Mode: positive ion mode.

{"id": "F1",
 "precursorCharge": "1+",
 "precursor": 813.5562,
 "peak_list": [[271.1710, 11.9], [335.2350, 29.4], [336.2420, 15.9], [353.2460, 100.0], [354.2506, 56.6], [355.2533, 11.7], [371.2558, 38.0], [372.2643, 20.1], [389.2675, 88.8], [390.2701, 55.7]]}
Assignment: The ion is C48H77O10+. Class: Steroids and steroid derivatives. Estimated probability 1.00. RT = 903 s.
Peak assignments: 335.2350 = C24H31O+; 336.2420 = C24H32O+•; 353.2460 = C24H33O2+; 371.2558 = C24H35O3+; 372.2643 = C24H36O3+•; 389.2675 = C24H37O4+

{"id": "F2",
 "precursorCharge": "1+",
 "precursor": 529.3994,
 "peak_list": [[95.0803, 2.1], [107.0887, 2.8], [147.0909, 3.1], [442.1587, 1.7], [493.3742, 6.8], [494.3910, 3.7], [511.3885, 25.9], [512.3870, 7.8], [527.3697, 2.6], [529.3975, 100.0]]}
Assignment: The ion is C32H53N2O4+. Estimated probability 0.90. RT = 922 s.
Peak assignments: 147.0909 = C9H11N2+; 493.3742 = C32H49N2O2+ loss of 2 H2O; 511.3885 = C32H51N2O3+ loss of H2O; 529.3975 = precursor

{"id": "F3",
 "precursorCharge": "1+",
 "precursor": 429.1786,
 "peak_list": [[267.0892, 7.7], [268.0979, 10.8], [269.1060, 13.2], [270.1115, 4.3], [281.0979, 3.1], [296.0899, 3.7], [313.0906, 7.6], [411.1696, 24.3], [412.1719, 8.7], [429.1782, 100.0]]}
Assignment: Formula C19H21FN8O3 ([M+H]+), rings plus double bonds: 13. No structure assigned. RT = 926 s.
Peak assignments: 267.0892 = C11H12FN4O3+; 268.0979 = C14H11FN5+; 411.1696 = C19H20FN8O2+ loss of H2O; 429.1782 = precursor

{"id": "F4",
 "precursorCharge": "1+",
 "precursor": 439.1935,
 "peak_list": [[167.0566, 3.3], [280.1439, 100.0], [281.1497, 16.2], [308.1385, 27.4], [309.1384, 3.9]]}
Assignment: Likely formula C23H26N4O5 ([M+H]+, ion C23H27N4O5+). Class: Carboxylic acids and derivatives. Estimated probability 0.93. RT = 976 s.
Peak assignments: 280.1439 = C17H18N3O+; 308.1385 = C18H18N3O2+

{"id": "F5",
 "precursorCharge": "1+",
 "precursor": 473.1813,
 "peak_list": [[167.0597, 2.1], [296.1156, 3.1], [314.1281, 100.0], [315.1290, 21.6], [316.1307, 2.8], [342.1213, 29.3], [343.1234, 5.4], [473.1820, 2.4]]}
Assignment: Likely formula C26H24N4O5 ([M+H]+, ion C26H25N4O5+). Class: Carboxylic acids and derivatives. Estimated probability 0.96. RT = 983 s.
Peak assignments: 314.1281 = C20H16N3O+; 342.1213 = C21H16N3O2+; 473.1820 = precursor

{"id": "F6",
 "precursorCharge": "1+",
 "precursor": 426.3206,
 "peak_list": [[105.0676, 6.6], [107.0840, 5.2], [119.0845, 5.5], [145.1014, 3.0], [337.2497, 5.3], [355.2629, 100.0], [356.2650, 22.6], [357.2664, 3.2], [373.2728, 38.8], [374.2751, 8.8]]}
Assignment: [M+NH4]+, C24H40O5, CC(CCC(=O)O)C1CCC2C3C(O)CC4CC(O)CCC4(C)C3CC(O)C12C, cholic acid [level 2] A positional isomer or stereoisomer could give the same spectrum. Class: Lipids and lipid-like molecules / Steroids and steroid derivatives. RT = 991 s.
Peak assignments: 107.0840 = C8H11+; 119.0845 = C9H11+; 145.1014 = C11H13+; 337.2497 = C24H33O+ loss of H11NO4; 355.2629 = C24H35O2+ loss of H9NO3; 373.2728 = C24H37O3+ loss of 2 H2O + NH3

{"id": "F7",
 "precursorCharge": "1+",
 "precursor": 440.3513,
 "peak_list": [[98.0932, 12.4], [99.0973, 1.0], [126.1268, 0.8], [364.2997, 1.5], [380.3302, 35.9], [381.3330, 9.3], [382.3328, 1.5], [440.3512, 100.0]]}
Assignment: Likely formula C29H45NO2 ([M+H]+, ion C29H46NO2+). Estimated probability 0.98. RT = 1001 s.
Peak assignments: 364.2997 = C26H38N+ loss of C3H8O2; 380.3302 = C27H42N+ loss of C2H4O2; 440.3512 = precursor
Possible structures for C29H45NO2 [M+H]+ (probability): CC(=O)OC1CCC2(C)C(=CCC3C2CCC2(C)C3CC3C2C(C)C2CCC(C)CN23)C1, p=10%; CC(=O)OC1CC2C3CC=C4CC=CCC4(C)C3CCC2(C)C1C(C)C1CCC(C)CN1 (in silico), p=3%; not listed, p=87%

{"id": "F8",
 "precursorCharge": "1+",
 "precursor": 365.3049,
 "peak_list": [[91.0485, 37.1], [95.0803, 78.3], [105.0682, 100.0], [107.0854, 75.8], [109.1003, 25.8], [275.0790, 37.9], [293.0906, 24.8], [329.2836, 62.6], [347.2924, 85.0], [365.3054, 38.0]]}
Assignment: The ion is C23H41O3+. Estimated probability 0.99. RT = 1011 s.
Peak assignments: 105.0682 = C8H9+; 107.0854 = C8H11+; 109.1003 = C8H13+; 329.2836 = C23H37O+ loss of 2 H2O; 347.2924 = C23H39O2+ loss of H2O; 365.3054 = precursor
Possible structures for C23H40O3 [M+H]+ (probability): 5-heptadec-8-enyl-4,5-dihydroxycyclohex-2-en-1-one, CCCCCCCCC=CCCCCCCCC1(O)CC(=O)C=CC1O, p=12%; 4-[(Z)-heptadec-10-enyl]-4,6-dihydroxycyclohex-2-en-1-one, CCCCCCC=CCCCCCCCCCC1(O)C=CC(=O)C(O)C1, p=5%; not listed, p=83%

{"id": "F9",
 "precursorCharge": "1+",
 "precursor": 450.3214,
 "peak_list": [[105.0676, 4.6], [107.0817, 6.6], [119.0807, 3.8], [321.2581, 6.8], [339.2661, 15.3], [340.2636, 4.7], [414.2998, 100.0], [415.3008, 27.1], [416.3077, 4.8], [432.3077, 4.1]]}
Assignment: [M+H]+ of C26H43NO5: Glycoursodeoxycholic acid, CC(CCC(=O)NCC(=O)O)C1CCC2C3C(O)CC4CC(O)CCC4(C)C3CCC12C, or an isomer much like it. Class: Steroids and steroid derivatives. Estimated probability 1.00. RT = 1012 s.
Peak assignments: 321.2581 = C24H33+; 339.2661 = C24H35O+; 340.2636 = C23H34NO+; 414.2998 = C26H40NO3+ loss of 2 H2O; 432.3077 = C26H42NO4+ loss of H2O
Possible structures for C26H43NO5 [M+H]+ (probability): glycodeoxycholic acid, CC(CCC(=O)NCC(=O)O)C1CCC2C3CCC4CC(O)CCC4(C)C3CC(O)C12C, p=30%; Glycoursodeoxycholic acid, CC(CCC(=O)NCC(=O)O)C1CCC2C3C(O)CC4CC(O)CCC4(C)C3CCC12C, p=5%; not listed, p=65%

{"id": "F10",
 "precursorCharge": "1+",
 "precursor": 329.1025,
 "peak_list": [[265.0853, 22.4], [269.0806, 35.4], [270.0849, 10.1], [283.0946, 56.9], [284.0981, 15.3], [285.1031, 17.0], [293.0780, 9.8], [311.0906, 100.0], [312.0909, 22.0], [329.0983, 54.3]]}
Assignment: Likely formula C18H16O6 ([M+H]+, ion C18H17O6+). Estimated probability 0.94. RT = 1026 s.
Peak assignments: 265.0853 = C17H13O3+ loss of CH2O2 + H2O; 269.0806 = C16H13O4+ loss of C2H4O2; 283.0946 = C17H15O4+ loss of CH2O2; 293.0780 = C18H13O4+ loss of 2 H2O; 311.0906 = C18H15O5+ loss of H2O; 329.0983 = precursor
Possible structures for C18H16O6 [M+H]+ (probability): Frenolicin B, CCCC1OC2CC(=O)OC2C2=C1C(=O)c1c(O)cccc1C2=O, p=46%; not listed, p=54%

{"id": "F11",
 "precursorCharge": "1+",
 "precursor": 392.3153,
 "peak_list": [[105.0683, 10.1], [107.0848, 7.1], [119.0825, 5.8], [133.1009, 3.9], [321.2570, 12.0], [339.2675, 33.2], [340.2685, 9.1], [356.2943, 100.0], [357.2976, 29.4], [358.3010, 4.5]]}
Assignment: Likely formula C24H41NO3 ([M+H]+, ion C24H42NO3+). Class: Steroids and steroid derivatives. Estimated probability 0.98. RT = 1060 s.
Peak assignments: 105.0683 = C8H9+; 107.0848 = C8H11+; 321.2570 = C24H33+ loss of H9NO3; 339.2675 = C24H35O+ loss of 2 H2O + NH3; 356.2943 = C24H38NO+ loss of 2 H2O
Possible structures for C24H41NO3 [M+H]+ (probability): CC(CCC(N)=O)C1CCC2C3CCC4CC(O)CCC4(C)C3CC(O)C12C, p=12%; CC(CCC(N)=O)C1CCC2C3C(O)CC4CC(O)CCC4(C)C3CCC12C, p=11%; CC(CCC(N)=O)C1CCC2C3CC(O)C4CC(O)CCC4(C)C3CCC12C (in silico), p=4%; not listed, p=73%

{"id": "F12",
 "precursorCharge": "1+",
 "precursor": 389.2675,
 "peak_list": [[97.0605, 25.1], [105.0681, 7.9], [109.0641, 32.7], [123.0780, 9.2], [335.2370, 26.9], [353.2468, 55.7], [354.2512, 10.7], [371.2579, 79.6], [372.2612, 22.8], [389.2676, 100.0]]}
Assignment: The ion is C24H37O4+. Class: Steroids and steroid derivatives. Possibly formed in the source. Estimated probability 1.00. RT = 1068 s.
Peak assignments: 109.0641 = C7H9O+; 335.2370 = C24H31O+ loss of 3 H2O; 353.2468 = C24H33O2+ loss of 2 H2O; 371.2579 = C24H35O3+ loss of H2O; 389.2676 = precursor

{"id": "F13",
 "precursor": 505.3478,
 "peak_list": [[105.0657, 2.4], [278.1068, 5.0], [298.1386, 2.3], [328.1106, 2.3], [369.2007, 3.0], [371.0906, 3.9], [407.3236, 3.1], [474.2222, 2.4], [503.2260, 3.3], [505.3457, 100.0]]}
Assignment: No annotation. RT = 1075 s

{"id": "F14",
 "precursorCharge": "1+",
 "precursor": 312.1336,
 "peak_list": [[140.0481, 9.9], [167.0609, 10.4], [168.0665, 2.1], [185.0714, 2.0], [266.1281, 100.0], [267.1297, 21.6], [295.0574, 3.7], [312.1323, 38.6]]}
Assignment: Likely formula C17H17N3O3 ([M+H]+, ion C17H18N3O3+). Estimated probability 1.00. RT = 1101 s.
Peak assignments: 140.0481 = C10H6N+; 266.1281 = C16H16N3O+ loss of CH2O2; 312.1323 = precursor
Possible structures for C17H17N3O3 [M+H]+ (probability): CC(C)C(NC(=O)c1cc2c(cn1)[nH]c1ccccc12)C(=O)O, p=46%; not listed, p=54%

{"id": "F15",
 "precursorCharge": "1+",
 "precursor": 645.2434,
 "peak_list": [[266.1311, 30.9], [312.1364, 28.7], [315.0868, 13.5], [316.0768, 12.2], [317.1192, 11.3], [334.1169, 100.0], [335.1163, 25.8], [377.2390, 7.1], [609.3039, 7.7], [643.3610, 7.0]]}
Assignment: Likely formula C17H17N3O3 ([2M+Na]+, ion C34H34N6NaO6+). This ion alone may not settle the call. Estimated probability 0.91. RT = 1106 s

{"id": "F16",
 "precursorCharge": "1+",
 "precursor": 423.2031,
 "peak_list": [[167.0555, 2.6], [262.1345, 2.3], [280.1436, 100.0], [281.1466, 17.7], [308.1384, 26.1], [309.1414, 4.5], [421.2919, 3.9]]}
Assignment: Likely formula C23H26N4O4 ([M+H]+, ion C23H27N4O4+). Class: Carboxylic acids and derivatives. Estimated probability 0.98. RT = 1138 s.
Peak assignments: 280.1436 = C17H18N3O+; 308.1384 = C18H18N3O2+
Possible structures for C23H26N4O4 [M+H]+ (probability): CCC(C)C(NC(=O)c1cc2c(cn1)[nH]c1ccccc12)C(=O)N1CCCC1C(=O)O, p=18%; CC(C)CC(NC(=O)c1cc2c(cn1)[nH]c1ccccc12)C(=O)N1CCCC1C(=O)O, p=15%; not listed, p=67%

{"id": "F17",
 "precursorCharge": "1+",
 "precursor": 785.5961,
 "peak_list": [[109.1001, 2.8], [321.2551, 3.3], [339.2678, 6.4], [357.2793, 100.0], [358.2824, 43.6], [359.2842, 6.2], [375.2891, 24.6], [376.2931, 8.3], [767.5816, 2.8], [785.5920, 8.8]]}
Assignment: The ion is C48H81O8+. Class: Steroids and steroid derivatives. Estimated probability 1.00. RT = 1221 s.
Peak assignments: 339.2678 = C24H35O+; 357.2793 = C24H37O2+; 375.2891 = C24H39O3+; 785.5920 = precursor
Possible structures for C24H40O4 [2M+H]+ (probability): ChenoDeoxyCholic acid, CC(CCC(=O)O)C1CCC2C3C(O)CC4CC(O)CCC4(C)C3CCC12C, p=30%; Hyodeoxycholic acid, CC(CCC(=O)O)C1CCC2C3CC(O)C4CC(O)CCC4(C)C3CCC12C, p=6%; not listed, p=64%

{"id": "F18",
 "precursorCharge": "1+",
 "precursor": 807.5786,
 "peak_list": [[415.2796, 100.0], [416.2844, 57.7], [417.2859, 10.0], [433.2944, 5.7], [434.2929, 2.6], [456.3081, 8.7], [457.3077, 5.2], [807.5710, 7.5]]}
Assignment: The ion is C48H80NaO8+. Class: Steroids and steroid derivatives. Estimated probability 0.97. RT = 1222 s.
Peak assignments: 433.2944 = C26H41O5+; 457.3077 = C30H42NaO2+; 807.5710 = precursor
Possible structures for C24H40O4 [2M+Na]+ (probability): ChenoDeoxyCholic acid, CC(CCC(=O)O)C1CCC2C3C(O)CC4CC(O)CCC4(C)C3CCC12C, p=19%; Hyodeoxycholic acid, CC(CCC(=O)O)C1CCC2C3CC(O)C4CC(O)CCC4(C)C3CCC12C, p=8%; CC(CCC(=O)O)C1CCC2C3CCC4CC(O)CCC4(C)C3C(O)CC12C, p=6%; 1beta,3alpha-Dihydroxy-5beta-cholan-24-oic Acid, CC(CCC(=O)O)C1CCC2C3CCC4CC(O)CC(O)C4(C)C3CCC12C, p=4%; not listed, p=63%

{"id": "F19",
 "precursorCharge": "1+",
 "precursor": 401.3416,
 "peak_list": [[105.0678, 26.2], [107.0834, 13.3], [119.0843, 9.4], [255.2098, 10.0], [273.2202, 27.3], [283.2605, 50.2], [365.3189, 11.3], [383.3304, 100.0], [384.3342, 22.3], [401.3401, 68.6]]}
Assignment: The ion is C27H45O2+. Class: Steroids and steroid derivatives. Estimated probability 0.99. RT = 1236 s.
Peak assignments: 119.0843 = C9H11+; 255.2098 = C19H27+; 273.2202 = C19H29O+; 283.2605 = C18H35O2+; 365.3189 = C27H41+ loss of 2 H2O; 383.3304 = C27H43O+ loss of H2O; 401.3401 = precursor

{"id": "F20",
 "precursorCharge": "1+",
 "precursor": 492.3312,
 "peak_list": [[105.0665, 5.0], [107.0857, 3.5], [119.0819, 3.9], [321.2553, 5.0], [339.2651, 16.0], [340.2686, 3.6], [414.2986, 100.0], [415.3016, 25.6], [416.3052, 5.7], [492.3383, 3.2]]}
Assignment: Likely formula C28H45NO6 ([M+H]+, ion C28H46NO6+). Class: Steroids and steroid derivatives. Estimated probability 0.99. RT = 1245 s.
Peak assignments: 339.2651 = C24H35O+; 414.2986 = C26H40NO3+ loss of C2H6O3
Possible structures for C28H45NO6 [M+H]+ (probability): CC(=O)OC1CCC2(C)C(CCC3C2CC(O)C2(C)C(C(C)CCC(=O)NCC(=O)O)CCC32)C1 (in silico), p=9%; CC(=O)OC1CCC2(C)C(C1)CC(O)C1C2CCC2(C)C(C(C)CCC(=O)NCC(=O)O)CCC12 (in silico), p=3%; not listed, p=88%

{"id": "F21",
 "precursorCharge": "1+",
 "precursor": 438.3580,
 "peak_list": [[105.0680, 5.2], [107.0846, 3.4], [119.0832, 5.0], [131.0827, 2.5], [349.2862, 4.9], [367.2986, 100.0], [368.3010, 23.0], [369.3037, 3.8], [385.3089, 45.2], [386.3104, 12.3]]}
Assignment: Likely formula C26H44O4 ([M+NH4]+, ion C26H48NO4+). Class: Steroids and steroid derivatives. Estimated probability 0.90. RT = 1249 s.
Peak assignments: 349.2862 = C26H37+ loss of H11NO4; 367.2986 = C26H39O+ loss of H9NO3; 385.3089 = C26H41O2+ loss of 2 H2O + NH3
Possible structures for C26H44O4 [M+NH4]+ (probability): CCC(=O)CCC(C)C1CCC2C3C(O)CC4CC(O)CCC4(C)C3CC(O)C12C, p=18%; CC(CCCC(C)(C)O)C1CCC2C(=CC=C3CC(O)C(O)C(O)C3)CCCC21C, p=3%; not listed, p=79%

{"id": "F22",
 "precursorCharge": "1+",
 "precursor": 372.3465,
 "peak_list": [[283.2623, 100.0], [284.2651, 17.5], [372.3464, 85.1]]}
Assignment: The ion is C22H46NO3+. Estimated probability 0.97. RT = 1260 s.
Peak assignments: 283.2623 = C18H35O2+ loss of C4H11NO; 372.3464 = precursor

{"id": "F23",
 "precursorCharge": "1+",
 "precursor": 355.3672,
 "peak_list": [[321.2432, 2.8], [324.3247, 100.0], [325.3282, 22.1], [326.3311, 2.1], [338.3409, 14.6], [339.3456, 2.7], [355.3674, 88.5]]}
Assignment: Likely formula C22H46N2O ([M+H]+, ion C22H47N2O+). Estimated probability 0.99. RT = 1301 s.
Peak assignments: 324.3247 = C21H42NO+ loss of CH5N; 338.3409 = C22H44NO+ loss of NH3; 355.3674 = precursor

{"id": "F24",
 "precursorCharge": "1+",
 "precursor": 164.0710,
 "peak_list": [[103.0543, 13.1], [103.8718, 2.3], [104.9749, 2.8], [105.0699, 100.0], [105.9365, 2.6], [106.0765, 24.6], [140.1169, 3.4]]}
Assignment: The ion is C9H10NO2+. Estimated probability 0.97. RT = 1302 s.
Peak assignments: 103.0543 = C8H7+ loss of CH3NO2; 105.0699 = C8H9+ loss of CHNO2; 106.0765 = C8H10+•

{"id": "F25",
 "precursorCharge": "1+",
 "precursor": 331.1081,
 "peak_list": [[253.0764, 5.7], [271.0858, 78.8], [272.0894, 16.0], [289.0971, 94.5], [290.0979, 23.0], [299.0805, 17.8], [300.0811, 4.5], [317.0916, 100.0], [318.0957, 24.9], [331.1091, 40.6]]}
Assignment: Likely formula C20H14N2O3 ([M+H]+, ion C20H15N2O3+). Estimated probability 0.95. RT = 1354 s.
Peak assignments: 271.0858 = C18H11N2O+ loss of C2H4O2; 289.0971 = C18H13N2O2+ loss of C2H2O; 299.0805 = C19H11N2O2+ loss of CH4O; 317.0916 = C19H13N2O3+ loss of CH2; 331.1091 = precursor
Possible structures for C20H14N2O3 [M+H]+ (probability): methyl 1-benzoyl-9H-pyrido[3,4-b]indole-3-carboxylate, COC(=O)c1cc2c([nH]c3ccccc32)c(C(=O)c2ccccc2)n1, p=24%; COC(=O)c1cc2c([nH]c3ccccc32)c(-c2ccc(C=O)cc2)n1, p=6%; COC(=O)c1ncc2nc(-c3cccc4ccccc34)ccc2c1O, p=5%; not listed, p=65%

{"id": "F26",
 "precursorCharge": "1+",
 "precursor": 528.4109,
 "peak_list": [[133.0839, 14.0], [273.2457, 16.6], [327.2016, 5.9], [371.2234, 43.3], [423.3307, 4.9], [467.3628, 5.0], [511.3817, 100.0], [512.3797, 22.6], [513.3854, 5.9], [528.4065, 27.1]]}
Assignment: The ion is C26H58NO9+. Class: Organooxygen compounds. Estimated probability 1.00. RT = 1408 s.
Peak assignments: 273.2457 = C19H31N+•; 327.2016 = C14H31O8+; 371.2234 = C16H35O9+; 423.3307 = C22H47O7+; 511.3817 = C26H55O9+ loss of NH3; 512.3797 = C25H54NO9+ loss of CH4; 528.4065 = precursor

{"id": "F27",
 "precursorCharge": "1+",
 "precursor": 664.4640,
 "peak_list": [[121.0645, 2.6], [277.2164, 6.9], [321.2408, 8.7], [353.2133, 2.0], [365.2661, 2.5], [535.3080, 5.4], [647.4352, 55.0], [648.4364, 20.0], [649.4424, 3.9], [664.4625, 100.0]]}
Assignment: Likely formula C34H62O11 ([M+NH4]+, ion C34H66NO11+). Class: Benzene and substituted derivatives. Estimated probability 0.95. RT = 1413 s.
Peak assignments: 121.0645 = C8H9O+; 277.2164 = C18H29O2+; 321.2408 = C20H33O3+; 365.2661 = C22H37O4+; 535.3080 = C26H47O11+; 647.4352 = C34H63O11+ loss of NH3; 664.4625 = precursor
Possible structures for C34H62O11 [M+NH4]+ (probability): Oxtoxynol-10, CC(C)(C)CC(C)(C)c1ccc(OCCOCCOCCOCCOCCOCCOCCOCCOCCOCCO)cc1, p=48%; CCCCCC(C)(C)c1ccc(OCCOCCOCCOCCOCCOCCOCCOCCOCCOCCO)cc1, p=7%; CCCCCCCCc1ccc(OCCOCCOCCOCCOCCOCCOCCOCCOCCOCCO)cc1, p=4%; CCCCCCCCc1ccccc1OCCOCCOCCOCCOCCOCCOCCOCCOCCOCCO, p=4%; not listed, p=37%

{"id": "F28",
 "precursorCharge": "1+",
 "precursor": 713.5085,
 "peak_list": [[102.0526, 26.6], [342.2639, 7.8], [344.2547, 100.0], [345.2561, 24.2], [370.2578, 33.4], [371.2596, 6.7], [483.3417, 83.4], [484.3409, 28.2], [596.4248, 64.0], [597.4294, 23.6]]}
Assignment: Likely formula C37H68N4O9 ([M+H]+, ion C37H69N4O9+). Class: Carboxylic acids and derivatives. Estimated probability 0.96. RT = 1517 s.
Peak assignments: 342.2639 = C19H36NO4+; 370.2578 = C20H36NO5+; 483.3417 = C26H47N2O6+; 596.4248 = C32H58N3O7+

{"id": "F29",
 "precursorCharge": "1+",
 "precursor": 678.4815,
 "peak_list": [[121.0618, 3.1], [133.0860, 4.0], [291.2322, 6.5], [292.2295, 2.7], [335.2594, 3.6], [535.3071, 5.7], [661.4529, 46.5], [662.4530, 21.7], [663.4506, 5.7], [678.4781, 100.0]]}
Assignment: Likely formula C35H64O11 ([M+NH4]+, ion C35H68NO11+). Estimated probability 0.93. RT = 1529 s.
Peak assignments: 133.0860 = C6H13O3+; 291.2322 = C19H31O2+; 535.3071 = C26H47O11+; 661.4529 = C35H65O11+ loss of NH3; 678.4781 = precursor
Possible structures for C35H64O11 [M+NH4]+ (probability): CCCCCCCCCc1ccc(OCCOCCOCCOCCOCCOCCOCCOCCOCCOCCO)cc1, p=49%; CC(C)CCCCCCc1ccc(OCCOCCOCCOCCOCCOCCOCCOCCOCCOCCO)cc1, p=4%; CCCCCCCCCc1ccccc1OCCOCCOCCOCCOCCOCCOCCOCCOCCOCCO, p=4%; CC(C)C(C)CC(C)(C)c1ccc(OCCOCCOCCOCCOCCOCCOCCOCCOCCOCCO)cc1, p=4%; CCCCCCC(C)(C)c1ccc(OCCOCCOCCOCCOCCOCCOCCOCCOCCOCCO)cc1, p=4%; not listed, p=35%

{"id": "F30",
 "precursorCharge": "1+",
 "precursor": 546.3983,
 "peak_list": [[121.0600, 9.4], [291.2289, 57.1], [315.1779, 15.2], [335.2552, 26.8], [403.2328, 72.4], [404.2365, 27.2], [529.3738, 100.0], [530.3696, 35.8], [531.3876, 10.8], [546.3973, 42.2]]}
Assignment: The ion is C29H56NO8+. Estimated probability 0.92. RT = 1545 s.
Peak assignments: 291.2289 = C19H31O2+; 315.1779 = C16H27O6+; 403.2328 = C20H35O8+; 529.3738 = C29H53O8+ loss of NH3; 530.3696 = C28H52NO8+ loss of CH4; 546.3973 = precursor

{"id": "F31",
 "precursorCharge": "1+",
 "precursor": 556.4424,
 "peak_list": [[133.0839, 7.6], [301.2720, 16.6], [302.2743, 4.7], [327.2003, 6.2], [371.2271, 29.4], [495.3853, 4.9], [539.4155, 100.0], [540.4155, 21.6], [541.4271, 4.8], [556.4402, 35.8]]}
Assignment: Likely formula C28H58O9 ([M+NH4]+, ion C28H62NO9+). Class: Organooxygen compounds. Estimated probability 0.98. RT = 1624 s.
Peak assignments: 301.2720 = C18H37O3+; 327.2003 = C14H31O8+; 371.2271 = C16H35O9+; 495.3853 = C26H55O8+ loss of C2H7NO; 539.4155 = C28H59O9+ loss of NH3; 556.4402 = precursor
Possible structures for C28H58O9 [M+NH4]+ (probability): Octaethylene glycol monododecyl ether, CCCCCCCCCCCCOCCOCCOCCOCCOCCOCCOCCOCCO, p=53%; not listed, p=47%

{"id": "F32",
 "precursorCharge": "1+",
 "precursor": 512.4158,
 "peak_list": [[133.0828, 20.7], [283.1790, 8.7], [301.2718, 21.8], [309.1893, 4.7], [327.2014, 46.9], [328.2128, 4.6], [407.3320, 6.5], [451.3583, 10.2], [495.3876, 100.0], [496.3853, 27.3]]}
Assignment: The ion is C26H58NO8+. Class: Organooxygen compounds. Estimated probability 0.99. RT = 1633 s.
Peak assignments: 327.2014 = C14H31O8+; 407.3320 = C22H47O6+; 451.3583 = C24H51O7+ loss of C2H7NO; 495.3876 = C26H55O8+ loss of NH3; 496.3853 = C25H54NO8+ loss of CH4

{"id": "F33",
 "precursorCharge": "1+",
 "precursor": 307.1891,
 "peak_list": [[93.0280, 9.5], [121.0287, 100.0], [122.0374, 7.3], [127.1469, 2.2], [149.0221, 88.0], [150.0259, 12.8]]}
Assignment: Likely formula C18H26O4 ([M+H]+, ion C18H27O4+). Class: Benzene and substituted derivatives. Estimated probability 0.98. RT = 1656 s.
Peak assignments: 121.0287 = C7H5O2+; 149.0221 = C8H5O3+
Possible structures for C18H26O4 [M+H]+ (probability): Dipentyl phthalate, CCCCCOC(=O)c1ccccc1C(=O)OCCCCC, p=30%; Diisopentyl phthalate, CC(C)CCOC(=O)c1ccccc1C(=O)OCCC(C)C, p=3%; not listed, p=67%

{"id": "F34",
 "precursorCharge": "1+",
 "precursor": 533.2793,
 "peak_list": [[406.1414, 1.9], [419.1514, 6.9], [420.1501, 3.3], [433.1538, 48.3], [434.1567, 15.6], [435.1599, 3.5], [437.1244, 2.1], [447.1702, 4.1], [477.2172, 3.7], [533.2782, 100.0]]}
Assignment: Neutral formula C35H36N2O3 ([M+H]+); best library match 2-Anilino-3-methyl-6-(dibutylamino)fluoran, SMILES CCCCN(CCCC)c1ccc2c(c1)Oc1cc(C)c(Nc3ccccc3)cc1C21OC(=O)c2ccccc21. A positional isomer or stereoisomer could give the same spectrum. (Organoheterocyclic compounds > Benzopyrans). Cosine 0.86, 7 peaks. RT = 1705 s.
Peak assignments: 419.1514 = C28H21NO3+•; 433.1538 = C28H21N2O3+; 447.1702 = C29H23N2O3+ loss of C6H14; 477.2172 = C31H29N2O3+ loss of C4H8; 533.2782 = precursor

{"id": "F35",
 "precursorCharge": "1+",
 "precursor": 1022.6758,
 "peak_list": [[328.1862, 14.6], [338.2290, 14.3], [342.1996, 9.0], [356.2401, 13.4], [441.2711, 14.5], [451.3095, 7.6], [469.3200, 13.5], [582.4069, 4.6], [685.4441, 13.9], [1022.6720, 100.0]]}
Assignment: [M+H]+ of C52H91N7O13: Surfactin B, CC(C)CCCCCCCCC1CC(=O)NC(CCC(=O)O)C(=O)NC(CC(C)C)C(=O)NC(CC(C)C)C(=O)NC(C(C)C)C(=O)NC(CC(=O)O)C(=O)NC(CC(C)C)C(=O)NC(CC(C)C)C(=O)O1, or an isomer much like it. Class: Peptidomimetics. Estimated probability 0.91. RT = 1799 s.
Possible structures for C52H91N7O13 [M+H]+ (probability): CCC(C)C1NC(=O)C(CC(C)C)NC(=O)C(CC(=O)O)NC(=O)C(C(C)C)NC(=O)C(CC(C)C)NC(=O)C(CC(C)C)NC(=O)C(CCC(=O)O)NC(=O)CC(CCCCCCCCC(C)C)OC1=O, p=9%; Surfactin B, CC(C)CCCCCCCCC1CC(=O)NC(CCC(=O)O)C(=O)NC(CC(C)C)C(=O)NC(CC(C)C)C(=O)NC(C(C)C)C(=O)NC(CC(=O)O)C(=O)NC(CC(C)C)C(=O)NC(CC(C)C)C(=O)O1, p=7%; Surfactin, CCCCCCCCCCCC1CC(=O)NC(CCC(=O)O)C(=O)NC(CC(C)C)C(=O)NC(CC(C)C)C(=O)NC(C(C)C)C(=O)NC(CC(=O)O)C(=O)NC(CC(C)C)C(=O)NC(CC(C)C)C(=O)O1, p=3%; not listed, p=81%

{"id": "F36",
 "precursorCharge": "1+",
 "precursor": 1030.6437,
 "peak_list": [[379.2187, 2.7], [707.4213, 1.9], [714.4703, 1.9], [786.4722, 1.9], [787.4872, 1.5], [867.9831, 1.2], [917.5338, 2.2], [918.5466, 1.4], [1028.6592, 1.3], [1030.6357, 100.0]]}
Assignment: Likely formula C51H89N7O13 ([M+Na]+, ion C51H89N7NaO13+). This ion alone may not settle the call. Estimated probability 0.91. RT = 1800 s

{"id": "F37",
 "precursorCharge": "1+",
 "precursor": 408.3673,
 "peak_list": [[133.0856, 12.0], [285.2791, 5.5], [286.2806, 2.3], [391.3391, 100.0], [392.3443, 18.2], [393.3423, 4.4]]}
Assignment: Likely formula C22H46O5 ([M+NH4]+, ion C22H50NO5+). Class: Organooxygen compounds. Estimated probability 0.94. RT = 1842 s.
Peak assignments: 391.3391 = C22H47O5+ loss of NH3
Possible structures for C22H46O5 [M+NH4]+ (probability): 2-[2-[2-(2-tetradecoxyethoxy)ethoxy]ethoxy]ethanol, CCCCCCCCCCCCCCOCCOCCOCCOCCO, p=48%; not listed, p=52%

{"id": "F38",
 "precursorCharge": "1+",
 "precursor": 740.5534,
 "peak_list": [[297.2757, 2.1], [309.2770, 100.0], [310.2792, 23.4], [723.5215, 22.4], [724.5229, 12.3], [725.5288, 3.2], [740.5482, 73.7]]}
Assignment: Likely formula C38H74O12 ([M+NH4]+, ion C38H78NO12+). Class: Fatty Acyls. Estimated probability 0.94. RT = 1879 s.
Peak assignments: 309.2770 = C20H37O2+; 723.5215 = C38H75O12+ loss of NH3; 740.5482 = precursor
Possible structures for C38H74O12 [M+NH4]+ (probability): CCCCCCCCC=CCCCCCCCC(=O)OCCOCCOCCOCCOCCOCCOCCOCCOCCOCCO (in silico), p=19%; not listed, p=81%

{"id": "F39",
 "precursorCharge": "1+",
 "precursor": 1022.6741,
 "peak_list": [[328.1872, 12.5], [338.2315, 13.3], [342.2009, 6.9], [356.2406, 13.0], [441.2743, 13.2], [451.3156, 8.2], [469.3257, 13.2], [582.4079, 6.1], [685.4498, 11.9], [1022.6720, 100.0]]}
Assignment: [M+H]+ of C52H91N7O13: Surfactin B, CC(C)CCCCCCCCC1CC(=O)NC(CCC(=O)O)C(=O)NC(CC(C)C)C(=O)NC(CC(C)C)C(=O)NC(C(C)C)C(=O)NC(CC(=O)O)C(=O)NC(CC(C)C)C(=O)NC(CC(C)C)C(=O)O1, or an isomer much like it. Class: Peptidomimetics. Estimated probability 0.92. RT = 1885 s.
Possible structures for C52H91N7O13 [M+H]+ (probability): CCC(C)C1NC(=O)C(CC(C)C)NC(=O)C(CC(=O)O)NC(=O)C(C(C)C)NC(=O)C(CC(C)C)NC(=O)C(CC(C)C)NC(=O)C(CCC(=O)O)NC(=O)CC(CCCCCCCCC(C)C)OC1=O, p=9%; Surfactin B, CC(C)CCCCCCCCC1CC(=O)NC(CCC(=O)O)C(=O)NC(CC(C)C)C(=O)NC(CC(C)C)C(=O)NC(C(C)C)C(=O)NC(CC(=O)O)C(=O)NC(CC(C)C)C(=O)NC(CC(C)C)C(=O)O1, p=7%; Surfactin, CCCCCCCCCCCC1CC(=O)NC(CCC(=O)O)C(=O)NC(CC(C)C)C(=O)NC(CC(C)C)C(=O)NC(C(C)C)C(=O)NC(CC(=O)O)C(=O)NC(CC(C)C)C(=O)NC(CC(C)C)C(=O)O1, p=3%; not listed, p=81%

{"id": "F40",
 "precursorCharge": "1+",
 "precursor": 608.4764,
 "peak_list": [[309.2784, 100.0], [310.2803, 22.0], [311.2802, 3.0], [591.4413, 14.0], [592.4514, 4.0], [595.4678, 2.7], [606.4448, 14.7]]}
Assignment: Likely formula C32H62O9 ([M+NH4]+, ion C32H66NO9+). Class: Fatty Acyls. Estimated probability 0.95. RT = 1895 s.
Peak assignments: 309.2784 = C20H37O2+; 591.4413 = C32H63O9+ loss of NH3
Possible structures for C32H62O9 [M+NH4]+ (probability): CCCCCCCCC=CCCCCCCCC(=O)OCCOCCOCCOCCOCCOCCOCCO (in silico), p=16%; not listed, p=84%

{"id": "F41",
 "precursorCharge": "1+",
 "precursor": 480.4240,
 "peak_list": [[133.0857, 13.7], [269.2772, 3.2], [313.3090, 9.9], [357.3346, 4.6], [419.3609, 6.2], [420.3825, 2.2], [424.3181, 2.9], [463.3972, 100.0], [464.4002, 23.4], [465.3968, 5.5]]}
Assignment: Likely formula C26H54O6 ([M+NH4]+, ion C26H58NO6+). Class: Organooxygen compounds. Estimated probability 0.97. RT = 1987 s.
Peak assignments: 463.3972 = C26H55O6+ loss of NH3
Possible structures for C26H54O6 [M+NH4]+ (probability): 2-[2-[2-[2-(2-hexadecoxyethoxy)ethoxy]ethoxy]ethoxy]ethanol, CCCCCCCCCCCCCCCCOCCOCCOCCOCCOCCO, p=46%; not listed, p=54%

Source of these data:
Sample origin: Streptomyces
Instrument: micrOTOF-Q II
Run details: insecticidal activity class: C; setting: deep sea; medium: A1 liquid medium; extract: ethyl acetate; method: C18 reverse phase, ESI positive, micrOTOF-Q II; material: bacterial culture extract
Title: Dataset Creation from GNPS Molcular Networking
